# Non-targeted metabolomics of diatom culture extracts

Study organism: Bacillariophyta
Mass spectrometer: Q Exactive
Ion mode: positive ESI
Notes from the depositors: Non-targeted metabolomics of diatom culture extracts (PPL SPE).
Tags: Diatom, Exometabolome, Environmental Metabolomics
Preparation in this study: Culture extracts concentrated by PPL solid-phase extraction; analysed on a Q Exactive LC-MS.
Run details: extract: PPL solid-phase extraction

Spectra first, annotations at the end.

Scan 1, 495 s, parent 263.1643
83.0497|12 (C5H7O+ (loss of C11H16O2)); 119.0857|17 (C9H11+ (loss of C7H12O3)); 121.1013|11; 133.1012|15; 137.0960|13 (C9H13O+ (loss of C7H10O2)); 147.0803|12 (C10H11O+ (loss of C6H12O2)); 149.0960|17; 157.1011|11 (C12H13+ (loss of C4H10O3)); 161.0959|21 (C11H13O+ (loss of C5H10O2)); 175.1116|20 (C12H15O+ (loss of C4H8O2)); 179.1064|8 (C11H15O2+ (loss of C5H8O)); 185.1323|9 (C14H17+ (loss of C2H6O3)); 189.0909|16 (C12H13O2+ (loss of C4H10O)); 203.1065|70 (C13H15O2+ (loss of C3H8O)); 203.1424|11 (C14H19O+ (loss of C2H4O2)); 231.1013|18; 245.1535|13 (C16H21O2+ (loss of H2O)); 263.1638|100 (C16H23O3+ (precursor))
Scan 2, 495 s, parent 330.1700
83.0497|5 (C5H7O+); 93.0703|5 (C7H9+); 96.0448|27 (C5H6NO+); 107.0858|6 (C8H11+); 111.0807|13 (C7H11O+); 117.0575|5; 120.0809|16 (C8H10N+); 121.0649|6 (C8H9O+); 125.0962|4; 132.0808|6 (C9H10N+ (loss of C10H14O4)); 148.0756|11 (C9H10NO+ (loss of C10H14O3)); 150.0913|6 (C9H12NO+ (loss of C10H12O3)); 153.0909|10 (C9H13O2+ (loss of C10H11NO2)); 160.0756|100 (C10H10NO+ (loss of C9H14O3)); 176.0705|59 (C10H10NO2+ (loss of C9H14O2)); 205.1223|4 (C13H17O2+ (loss of C6H7NO2)); 226.1223|7 (C15H16NO+ (loss of C4H8O3)); 330.1707|5 (C19H24NO4+ (precursor))
Scan 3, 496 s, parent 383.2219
83.0497|30 (C5H7O+); 95.0496|86 (C6H7O+); 109.0651|33 (C7H9O+); 119.0857|29 (C9H11+); 121.0650|33 (C8H9O+); 135.0805|36; 149.0961|88; 150.0995|55; 153.0910|33 (C9H13O2+); 157.1012|31 (C12H13+); 171.1167|27 (C13H15+); 187.1117|33 (C13H15O+ (loss of C11H16O3)); 205.1223|31 (C13H17O2+ (loss of C11H14O2)); 209.1170|36 (C12H17O3+ (loss of C12H14O)); 210.1205|49; 213.1273|32 (C15H17O+ (loss of C9H14O3)); 365.2109|34 (C24H29O3+ (loss of H2O)); 383.2211|100 (C24H31O4+ (precursor))
Scan 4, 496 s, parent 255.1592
81.0704|8 (C6H9+ (loss of C8H14O4)); 87.0445|11 (C4H7O2+ (loss of C10H16O2)); 93.0703|55 (C7H9+ (loss of C7H14O4)); 95.0496|5 (C6H7O+ (loss of C8H16O3)); 107.0858|10 (C8H11+ (loss of C6H12O4)); 113.0599|77 (C6H9O2+ (loss of C8H14O2)); 115.0391|20 (C5H7O3+ (loss of C9H16O)); 121.1013|57; 123.1169|30 (C9H15+ (loss of C5H8O4)); 125.0961|12 (C8H13O+ (loss of C6H10O3)); 139.1116|45 (C9H15O+ (loss of C5H8O3)); 141.1272|7 (C9H17O+ (loss of C5H6O3)); 149.0960|40; 167.1065|25 (C10H15O2+ (loss of C4H8O2)); 191.1429|11 (C13H19O+ (loss of CH2O2 + H2O)); 209.1534|100 (C13H21O2+ (loss of CH2O2)); 219.1377|10 (C14H19O2+ (loss of 2 H2O)); 237.1477|17 (C14H21O3+ (loss of H2O))
Scan 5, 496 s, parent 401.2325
83.0497|40 (C5H7O+); 93.0703|36 (C7H9+); 95.0496|64 (C6H7O+); 107.0859|43 (C8H11+); 109.0651|30 (C7H9O+); 121.0650|36 (C8H9O+); 121.1014|44; 123.0806|30; 131.0856|37 (C10H11+); 133.1012|38; 135.0805|49; 149.0598|65 (C9H9O2+); 149.0961|100; 153.0910|62 (C9H13O2+); 179.1066|43 (C11H15O2+); 189.1273|31 (C13H17O+); 205.1223|74 (C13H17O2+ (loss of C11H16O3)); 401.2305|30 (C24H33O5+ (precursor))
Scan 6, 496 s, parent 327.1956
83.0497|76 (C5H7O+); 95.0496|64 (C6H7O+); 119.0857|29 (C9H11+); 157.1011|39 (C12H13+ (loss of C9H14O3)); 161.0960|31 (C11H13O+ (loss of C10H14O2)); 171.1167|33 (C13H15+ (loss of C8H12O3)); 173.0961|32 (C12H13O+ (loss of C9H14O2)); 183.1167|34 (C14H15+ (loss of C7H12O3)); 197.1325|50 (C15H17+ (loss of C6H10O3)); 207.1171|28 (C16H15+ (loss of C5H12O3)); 209.1172|73 (C12H17O3+ (loss of C9H10)); 211.1119|30 (C15H15O+ (loss of C6H12O2)); 225.1273|84 (C16H17O+ (loss of C5H10O2)); 227.1427|29 (C16H19O+ (loss of C5H8O2)); 243.1378|36 (C16H19O2+ (loss of C5H8O)); 253.1217|28 (C17H17O2+ (loss of C4H10O)); 309.1843|55 (C21H25O2+ (loss of H2O)); 327.1955|100 (C21H27O3+ (precursor))
Scan 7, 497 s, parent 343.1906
83.0497|31 (C5H7O+); 95.0495|23 (C6H7O+); 107.0858|21 (C8H11+); 119.0857|23 (C9H11+); 135.0804|20; 137.0960|21 (C9H13O+); 145.0647|18 (C10H9O+ (loss of C11H18O3)); 145.1011|17; 147.0803|17 (C10H11O+ (loss of C11H16O3)); 149.0960|19; 159.0804|26 (C11H11O+ (loss of C10H16O3)); 161.0959|20 (C11H13O+ (loss of C10H14O3)); 163.0752|20 (C10H11O2+ (loss of C11H16O2)); 165.0909|33 (C10H13O2+ (loss of C11H14O2)); 173.0960|17 (C12H13O+ (loss of C9H14O3)); 215.1427|17 (C15H19O+ (loss of C6H8O3)); 325.1792|30 (C21H25O3+ (loss of H2O)); 343.1890|100 (C21H27O4+ (precursor))
Scan 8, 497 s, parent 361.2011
83.0497|46 (C5H7O+); 95.0496|79 (C6H7O+); 109.1015|33 (C8H13+); 119.0857|33 (C9H11+); 135.0805|37; 137.0961|100 (C9H13O+); 149.0961|49; 151.0754|33 (C9H11O2+); 161.0960|38 (C11H13O+); 163.1116|33 (C11H15O+ (loss of C10H14O4)); 165.0910|30 (C10H13O2+ (loss of C11H16O3)); 179.0703|98 (C10H11O3+ (loss of C11H18O2)); 189.1273|34 (C13H17O+ (loss of C8H12O4)); 221.1532|55 (C14H21O2+ (loss of C7H8O3)); 243.1378|81 (C16H19O2+ (loss of C5H10O3)); 269.1534|38 (C18H21O2+ (loss of C3H8O3)); 311.1643|37 (C20H23O3+ (loss of CH6O2)); 361.1997|44 (C21H29O5+ (precursor))
Scan 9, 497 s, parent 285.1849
95.0496|100 (C6H7O+ (loss of C13H18O)); 119.0857|21 (C9H11+ (loss of C10H14O2)); 123.0806|17; 131.0856|18 (C10H11+ (loss of C9H14O2)); 133.1012|23; 149.0961|24; 159.1168|16 (C12H15+ (loss of C7H10O2)); 161.0960|16 (C11H13O+ (loss of C8H12O)); 171.1167|19 (C13H15+ (loss of C6H10O2)); 175.1116|23 (C12H15O+ (loss of C7H10O)); 183.1168|35 (C14H15+ (loss of C5H10O2)); 189.1273|28 (C13H17O+ (loss of C6H8O)); 190.1351|21 (C13H18O+•); 197.1325|21 (C15H17+ (loss of C4H8O2)); 201.1275|22 (C14H17O+ (loss of C5H8O)); 244.0908|20; 257.1279|17; 285.1842|89 (C19H25O2+ (precursor))
Scan 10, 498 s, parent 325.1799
83.0497|32 (C5H7O+); 95.0496|28 (C6H7O+); 95.0860|38 (C7H11+); 119.0857|27 (C9H11+); 123.0806|46; 137.0961|25 (C9H13O+ (loss of C12H12O2)); 149.0961|25; 193.0859|53 (C11H13O3+ (loss of C10H12)); 195.1172|39 (C15H15+ (loss of C6H10O3)); 207.1172|100 (C16H15+ (loss of C5H10O3)); 213.1274|23 (C15H17O+ (loss of C6H8O2)); 215.1067|24 (C14H15O2+ (loss of C7H10O)); 223.1119|43 (C16H15O+ (loss of C5H10O2)); 225.1273|48 (C16H17O+ (loss of C5H8O2)); 228.1508|36 (C16H20O+•); 241.1221|37 (C16H17O2+ (loss of C5H8O)); 269.1171|89 (C17H17O3+ (loss of C4H8)); 325.1796|91 (C21H25O3+ (precursor))
Scan 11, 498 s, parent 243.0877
145.0758|1; 172.0868|16 (C10H10N3+ (loss of C2HNO2)); 190.0972|1; 198.0659|3 (C11H8N3O+ (loss of CH3NO)); 200.0817|5 (C11H10N3O+ (loss of HNCO)); 216.0766|15 (C11H10N3O2+ (loss of HCN)); 243.0874|100 (C12H11N4O2+ (precursor))
Scan 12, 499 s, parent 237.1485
83.0497|27 (C5H7O+ (loss of C9H14O2)); 83.0861|29 (C6H11+ (loss of C8H10O3)); 95.0860|16 (C7H11+ (loss of C7H10O3)); 107.0858|30 (C8H11+ (loss of C6H10O3)); 109.1015|29 (C8H13+ (loss of C6H8O3)); 111.0443|26 (C6H7O2+ (loss of C8H14O)); 121.1013|24; 133.1012|19; 137.0961|20 (C9H13O+ (loss of C5H8O2)); 149.1324|35 (C11H17+ (loss of C3H4O3)); 153.0909|17 (C9H13O2+ (loss of C5H8O)); 159.1168|27 (C12H15+ (loss of C2H6O3)); 161.0960|23 (C11H13O+ (loss of C3H8O2)); 177.1273|36 (C12H17O+ (loss of C2H4O2)); 179.1066|69 (C11H15O2+ (loss of C3H6O)); 195.1379|73 (C12H19O2+ (loss of C2H2O)); 219.1378|19 (C14H19O2+ (loss of H2O)); 237.1481|100 (C14H21O3+ (precursor))

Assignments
1 (263.1643): The ion is C16H23O3+.
2 (330.1700): Likely formula C19H23NO4 ([M+H]+, ion C19H24NO4+).
3 (383.2219): The ion is C24H31O4+.
4 (255.1592): The ion is C14H23O4+.
5 (401.2325): The ion is C24H33O5+.
6 (327.1956): The ion is C21H27O3+.
7 (343.1906): The ion is C21H27O4+.
8 (361.2011): The ion is C21H29O5+.
9 (285.1849): The ion is C19H25O2+.
10 (325.1799): The ion is C21H25O3+.
11 (243.0877): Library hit: lumichrome; C12H10N4O2; [M+H]+; Cc1cc2nc3[nH]c(=O)[nH]c(=O)c3nc2cc1C. Isomers are not excluded. Compound class: Organoheterocyclic compounds / Pteridines and derivatives.
12 (237.1485): The ion is C14H21O3+.
